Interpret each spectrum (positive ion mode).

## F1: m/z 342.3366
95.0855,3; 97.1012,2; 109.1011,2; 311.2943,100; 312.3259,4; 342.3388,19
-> The ion is C21H44NO2+. Estimated probability 0.99. Eluted at 42.0 min.
Annotated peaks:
342.3388 C21H44NO2+ precursor
311.2943 C20H39O2+ (loss of CH5N)

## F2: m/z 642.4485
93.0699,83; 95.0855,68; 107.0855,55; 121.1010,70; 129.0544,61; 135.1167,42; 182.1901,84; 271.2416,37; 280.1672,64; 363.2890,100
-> The ion is C35H65NO7P+. Estimated probability 1.00. Eluted at 48.2 min.
Annotated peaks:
363.2890 C23H39O3+
280.1672 C12H27NO4P+
271.2416 C20H31+
182.1901 C12H24N+
135.1167 C10H15+
129.0544 C6H9O3+
121.1010 C9H13+
107.0855 C8H11+
95.0855 C7H11+
93.0699 C7H9+

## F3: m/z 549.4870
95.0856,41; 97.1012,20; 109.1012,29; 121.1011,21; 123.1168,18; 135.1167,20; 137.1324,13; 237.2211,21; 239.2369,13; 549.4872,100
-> Ion C35H65O4+, likely [M+H-H2O]+ of C35H66O5; structure open. Class: Glycerolipids. Estimated probability 0.92. Eluted at 46.4 min.
Annotated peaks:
549.4872 C35H65O4+ precursor
239.2369 C16H31O+
237.2211 C16H29O+
137.1324 C10H17+
135.1167 C10H15+
123.1168 C9H15+
121.1011 C9H13+
109.1012 C8H13+
97.1012 C7H13+
95.0856 C7H11+

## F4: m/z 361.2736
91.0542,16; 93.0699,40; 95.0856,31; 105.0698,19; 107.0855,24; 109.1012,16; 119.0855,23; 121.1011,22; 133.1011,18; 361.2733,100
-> The ion is C23H37O3+. Estimated probability 1.00. Eluted at 47.8 min.
Annotated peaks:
361.2733 C23H37O3+ precursor
133.1011 C10H13+
121.1011 C9H13+
119.0855 C9H11+
109.1012 C8H13+
107.0855 C8H11+
105.0698 C8H9+
95.0856 C7H11+
93.0699 C7H9+
91.0542 C7H7+

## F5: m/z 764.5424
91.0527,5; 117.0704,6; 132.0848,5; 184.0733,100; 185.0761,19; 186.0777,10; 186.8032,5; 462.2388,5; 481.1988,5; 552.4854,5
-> The ion is C40H79NO10P+. Estimated probability 0.91. Eluted at 46.8 min.
Annotated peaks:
184.0733 C5H15NO4P+
117.0704 C9H9+

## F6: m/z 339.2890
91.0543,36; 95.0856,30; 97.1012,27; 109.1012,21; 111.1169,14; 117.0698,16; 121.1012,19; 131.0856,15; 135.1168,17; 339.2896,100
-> The ion is C21H39O3+. Estimated probability 1.00. Eluted at 46.5 min.
Annotated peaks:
339.2896 C21H39O3+ precursor
135.1168 C10H15+
131.0856 C10H11+
121.1012 C9H13+
117.0698 C9H9+
111.1169 C8H15+
109.1012 C8H13+
97.1012 C7H13+
95.0856 C7H11+
91.0543 C7H7+

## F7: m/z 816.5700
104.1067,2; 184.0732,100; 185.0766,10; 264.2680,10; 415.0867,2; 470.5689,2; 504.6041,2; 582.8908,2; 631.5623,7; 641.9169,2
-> Lipid PS 38:2 (C44H82NO10P, [M+H]+); chains and positions are not fixed. Estimated probability 0.92. Eluted at 47.4 min.
Annotated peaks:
631.5623 C41H75O4+
264.2680 C18H34N+
184.0732 C5H15NO4P+

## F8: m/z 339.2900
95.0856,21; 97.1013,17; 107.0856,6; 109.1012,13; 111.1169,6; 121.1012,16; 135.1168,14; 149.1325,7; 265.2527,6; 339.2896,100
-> The ion is C21H39O3+. Estimated probability 1.00. Eluted at 48.6 min.
Annotated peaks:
339.2896 C21H39O3+ precursor
265.2527 C18H33O+ (loss of C3H6O2)
149.1325 C11H17+
135.1168 C10H15+
121.1012 C9H13+
111.1169 C8H15+
109.1012 C8H13+
107.0856 C8H11+
97.1013 C7H13+
95.0856 C7H11+

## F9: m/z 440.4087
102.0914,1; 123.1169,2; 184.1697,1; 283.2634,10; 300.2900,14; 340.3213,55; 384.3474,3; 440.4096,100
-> Ion C27H54NO3+, likely [M+H]+ of C27H53NO3; structure open. Estimated probability 0.94. Eluted at 46.7 min.
Structure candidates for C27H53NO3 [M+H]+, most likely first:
CCCCCCCCCCCCCCCC(=O)OCCN1C(C)(C)CC(O)CC1(C)C (in silico) (0.20)
something else (0.80)
Annotated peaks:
440.4096 C27H54NO3+ precursor
384.3474 C23H46NO3+ (loss of C4H8)
340.3213 C21H42NO2+
300.2900 C18H38NO2+
283.2634 C18H35O2+

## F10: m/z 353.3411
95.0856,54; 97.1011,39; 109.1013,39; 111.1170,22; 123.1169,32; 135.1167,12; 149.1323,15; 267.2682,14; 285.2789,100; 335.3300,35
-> Ion C23H45O2+, likely [M+H]+ of C23H44O2; structure open. Estimated probability 0.86. Eluted at 46.8 min.
Annotated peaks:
335.3300 C23H43O+ (loss of H2O)
285.2789 C18H37O2+ (loss of C5H8)
267.2682 C18H35O+ (loss of C5H10O)
149.1323 C11H17+
135.1167 C10H15+
123.1169 C9H15+
111.1170 C8H15+
109.1013 C8H13+
97.1011 C7H13+
95.0856 C7H11+

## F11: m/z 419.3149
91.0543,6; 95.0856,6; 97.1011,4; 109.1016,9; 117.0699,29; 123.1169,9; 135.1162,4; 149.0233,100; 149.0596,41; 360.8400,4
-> Ion C26H43O4+, likely [M+H]+ of C26H42O4; structure open. Estimated probability 0.95. Eluted at 46.5 min.
Structure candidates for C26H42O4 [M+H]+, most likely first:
Diisononyl phthalate, CC(C)CCCCCCOC(=O)c1ccccc1C(=O)OCCCCCCC(C)C (0.24)
2-(16-methylheptadecoxycarbonyl)benzoic acid, CC(C)CCCCCCCCCCCCCCCOC(=O)c1ccccc1C(=O)O (0.07)
2-octadecoxycarbonylbenzoic acid, CCCCCCCCCCCCCCCCCCOC(=O)c1ccccc1C(=O)O (0.06)
Octyl decyl phthalate, CCCCCCCCCCOC(=O)c1ccccc1C(=O)OCCCCCCCC (0.04)
bis(2,3-dimethylheptan-2-yl) benzene-1,2-dicarboxylate, CCCCC(C)C(C)(C)OC(=O)c1ccccc1C(=O)OC(C)(C)C(C)CCCC (0.03)
something else (0.56)
Annotated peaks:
149.0596 C9H9O2+
149.0233 C8H5O3+
135.1162 C10H15+
123.1169 C9H15+
117.0699 C9H9+
109.1016 C8H13+
95.0856 C7H11+
91.0543 C7H7+

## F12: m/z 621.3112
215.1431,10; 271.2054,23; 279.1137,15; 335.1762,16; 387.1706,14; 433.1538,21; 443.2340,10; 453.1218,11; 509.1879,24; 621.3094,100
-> Ion C33H51O7P2+, likely [M+H]+ of C33H50O7P2; structure open. Class: Benzene and substituted derivatives. Estimated probability 0.90. Eluted at 42.7 min.
Structure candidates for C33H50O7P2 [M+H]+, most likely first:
CC(C)(C)c1ccc(OP2OCC3(CO2)COP(=O)(Oc2ccc(C(C)(C)C)cc2C(C)(C)C)OC3)c(C(C)(C)C)c1 (0.30)
CC(C)(C)c1ccc(OP2(=O)OCC3(CO2)COP(=O)(c2ccc(C(C)(C)C)cc2C(C)(C)C)OC3)c(C(C)(C)C)c1 (in silico) (0.04)
something else (0.66)
Annotated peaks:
621.3094 C33H51O7P2+ precursor
509.1879 C25H35O7P2+
453.1218 C21H27O7P2+
433.1538 C19H31O7P2+
279.1137 C15H20O3P+
271.2054 C19H27O+
215.1431 C15H19O+

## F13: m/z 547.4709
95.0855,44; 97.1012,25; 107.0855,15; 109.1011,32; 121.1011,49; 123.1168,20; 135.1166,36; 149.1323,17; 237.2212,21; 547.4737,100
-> Ion C35H63O4+, likely [M+H-H2O]+ of C35H64O5; structure open. Class: Glycerolipids. Estimated probability 0.92. Eluted at 42.8 min.
Annotated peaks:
547.4737 C35H63O4+ precursor
237.2212 C16H29O+
149.1323 C11H17+
135.1166 C10H15+
123.1168 C9H15+
121.1011 C9H13+
109.1011 C8H13+
107.0855 C8H11+
97.1012 C7H13+
95.0855 C7H11+

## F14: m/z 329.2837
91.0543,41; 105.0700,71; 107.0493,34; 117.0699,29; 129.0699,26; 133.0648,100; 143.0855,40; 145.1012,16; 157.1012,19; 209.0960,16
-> The ion is C23H37O+. Estimated probability 0.96. Eluted at 45.4 min.
Annotated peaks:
157.1012 C12H13+
145.1012 C11H13+
143.0855 C11H11+
133.0648 C9H9O+
129.0699 C10H9+
117.0699 C9H9+
107.0493 C7H7O+
105.0700 C8H9+
91.0543 C7H7+

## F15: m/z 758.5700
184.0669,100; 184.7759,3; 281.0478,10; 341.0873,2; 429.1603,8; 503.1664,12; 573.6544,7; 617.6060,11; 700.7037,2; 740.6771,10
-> No annotation. Eluted at 48.8 min.

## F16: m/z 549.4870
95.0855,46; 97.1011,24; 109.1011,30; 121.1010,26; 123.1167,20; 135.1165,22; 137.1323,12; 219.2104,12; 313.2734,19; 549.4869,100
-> Ion C35H65O4+, likely [M+H-H2O]+ of C35H66O5; structure open. Class: Glycerolipids. Estimated probability 0.91. Eluted at 47.5 min.
Annotated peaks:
549.4869 C35H65O4+ precursor
313.2734 C19H37O3+
219.2104 C16H27+
137.1323 C10H17+
135.1165 C10H15+
123.1167 C9H15+
121.1010 C9H13+
109.1011 C8H13+
97.1011 C7H13+
95.0855 C7H11+

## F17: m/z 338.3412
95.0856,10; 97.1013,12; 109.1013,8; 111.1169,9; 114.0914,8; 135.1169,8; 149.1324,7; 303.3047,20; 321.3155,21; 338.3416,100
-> Ion C22H44NO+, likely [M+H]+ of C22H43NO; structure open. Class: Fatty Acyls. Estimated probability 0.97. Eluted at 42.9 min.
Annotated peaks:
338.3416 C22H44NO+ precursor
321.3155 C22H41O+ (loss of NH3)
303.3047 C22H39+ (loss of H2O + NH3)
149.1324 C11H17+
135.1169 C10H15+
114.0914 C6H12NO+
111.1169 C8H15+
109.1013 C8H13+
97.1013 C7H13+
95.0856 C7H11+

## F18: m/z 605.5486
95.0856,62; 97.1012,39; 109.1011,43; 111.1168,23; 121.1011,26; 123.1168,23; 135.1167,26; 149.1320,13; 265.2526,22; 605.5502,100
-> Ion C39H73O4+, likely [M+H-H2O]+ of C39H74O5; structure open. Class: Glycerolipids. Estimated probability 0.95. Eluted at 42.7 min.
Annotated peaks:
605.5502 C39H73O4+ precursor
265.2526 C18H33O+
149.1320 C11H17+
135.1167 C10H15+
123.1168 C9H15+
121.1011 C9H13+
111.1168 C8H15+
109.1011 C8H13+
97.1012 C7H13+
95.0856 C7H11+

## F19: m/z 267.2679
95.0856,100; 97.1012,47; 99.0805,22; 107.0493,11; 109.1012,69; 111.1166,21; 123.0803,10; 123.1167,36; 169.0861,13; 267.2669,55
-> The ion is C18H35O+. Estimated probability 1.00. Eluted at 45.8 min.
Annotated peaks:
267.2669 C18H35O+ precursor
123.1167 C9H15+
111.1166 C8H15+
109.1012 C8H13+
99.0805 C6H11O+
97.1012 C7H13+
95.0856 C7H11+

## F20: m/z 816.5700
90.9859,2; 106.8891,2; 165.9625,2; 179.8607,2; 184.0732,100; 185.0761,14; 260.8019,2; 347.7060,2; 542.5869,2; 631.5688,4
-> Lipid PS 38:2 (C44H82NO10P, [M+H]+); chains and positions are not fixed. Estimated probability 0.94. Eluted at 48.5 min.
Annotated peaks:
184.0732 C5H15NO4P+

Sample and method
Organism: Homo sapiens
Acquired on: LTQ Orbitrap Velos
Preparation in this study: MPLEx chloroform/methanol extraction of cells; lipid (organic) phase dried and analysed by reversed-phase LC-MS/MS on LTQ Orbitrap Velos, positive mode, HSS T3 column.
Sample metadata: method: lipidomics, positive mode, LC-MS/MS, LTQ Orbitrap Velos; time: 12 h; material: primary human airway epithelial cells; treatment: icMERS-CoV infection; extract: MPLEx chloroform/methanol, lipid phase
Dataset: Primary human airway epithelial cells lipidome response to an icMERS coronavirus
